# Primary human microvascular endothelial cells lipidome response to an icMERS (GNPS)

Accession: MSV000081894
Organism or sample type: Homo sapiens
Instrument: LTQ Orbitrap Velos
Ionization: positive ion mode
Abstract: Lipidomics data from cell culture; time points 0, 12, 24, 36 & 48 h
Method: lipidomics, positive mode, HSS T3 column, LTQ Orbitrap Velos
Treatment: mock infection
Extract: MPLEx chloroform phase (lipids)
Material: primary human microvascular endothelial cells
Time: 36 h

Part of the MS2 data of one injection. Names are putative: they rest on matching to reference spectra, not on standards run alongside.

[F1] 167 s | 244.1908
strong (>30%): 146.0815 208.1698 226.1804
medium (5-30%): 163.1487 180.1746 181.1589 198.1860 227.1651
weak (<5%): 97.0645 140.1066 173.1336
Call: [M+H]+ of C13H25NO3. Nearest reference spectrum N-Undecanoylglycine, CCCCCCCCCCC(=O)NCC(=O)O; the fit is partial, so an isomer is as likely. Chain, branch and double-bond positions are not determined. Compound class: Organic acids and derivatives / Carboxylic acids and derivatives.

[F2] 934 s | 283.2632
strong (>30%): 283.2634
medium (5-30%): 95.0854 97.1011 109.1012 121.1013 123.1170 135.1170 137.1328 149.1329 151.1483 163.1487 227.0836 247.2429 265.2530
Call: Level 3: C18H34O2 | [M+H]+ | FA 18:1 or isomer. (fatty acid)

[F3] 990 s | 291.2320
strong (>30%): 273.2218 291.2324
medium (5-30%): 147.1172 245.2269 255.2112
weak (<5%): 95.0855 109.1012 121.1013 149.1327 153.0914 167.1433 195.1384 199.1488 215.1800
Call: Level 3: C19H30O2 | [M+H]+ | Androsterone or isomer | CC12CCC3C(CCC4CC(O)CCC43C)C1CCC2=O. Compound class: Steroids and steroid derivatives.

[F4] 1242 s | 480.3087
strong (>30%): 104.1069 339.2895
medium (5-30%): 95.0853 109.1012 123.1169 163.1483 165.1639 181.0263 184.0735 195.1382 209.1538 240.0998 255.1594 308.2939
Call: Level 4: C23H47NO7P+.

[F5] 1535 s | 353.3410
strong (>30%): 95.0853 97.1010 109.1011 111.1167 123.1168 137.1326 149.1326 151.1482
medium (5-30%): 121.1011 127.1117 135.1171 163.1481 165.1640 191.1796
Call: Unknown.

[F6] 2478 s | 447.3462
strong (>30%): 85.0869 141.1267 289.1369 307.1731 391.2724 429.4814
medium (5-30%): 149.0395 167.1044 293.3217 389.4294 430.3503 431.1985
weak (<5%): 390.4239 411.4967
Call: Unassigned.

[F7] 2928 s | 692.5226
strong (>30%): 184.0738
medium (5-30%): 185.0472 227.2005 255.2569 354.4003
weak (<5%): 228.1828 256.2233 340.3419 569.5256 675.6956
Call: Level 3: PC 29:0 | C37H74NO8P | [M+H]+.

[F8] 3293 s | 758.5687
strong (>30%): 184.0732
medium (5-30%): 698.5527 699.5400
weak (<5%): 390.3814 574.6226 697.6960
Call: Level 3: PC 34:2 | C42H80NO8P | [M+H]+.

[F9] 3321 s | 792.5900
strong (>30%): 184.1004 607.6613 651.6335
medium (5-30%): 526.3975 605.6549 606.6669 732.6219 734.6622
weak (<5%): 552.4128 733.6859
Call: No annotation.

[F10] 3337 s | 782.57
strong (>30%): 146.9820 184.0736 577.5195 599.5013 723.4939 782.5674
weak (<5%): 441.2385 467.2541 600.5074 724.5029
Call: Lipid PC 34:1 (C42H82NO8P, [M+Na]+), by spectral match. Compound class: phosphatidylcholine.

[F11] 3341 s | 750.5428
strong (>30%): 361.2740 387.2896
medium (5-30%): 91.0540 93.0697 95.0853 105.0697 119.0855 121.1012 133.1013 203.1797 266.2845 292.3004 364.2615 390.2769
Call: [M+H]+ of C43H76NO7P. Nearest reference: PE O-38:6; the fit is partial. Class: ether phosphatidylethanolamine.

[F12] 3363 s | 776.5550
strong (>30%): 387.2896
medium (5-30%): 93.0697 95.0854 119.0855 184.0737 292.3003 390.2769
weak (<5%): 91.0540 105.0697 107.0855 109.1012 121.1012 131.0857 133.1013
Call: [M+H]+ of PE O-40:7, C45H78NO7P; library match, given at the level the spectrum supports. (ether phosphatidylethanolamine)
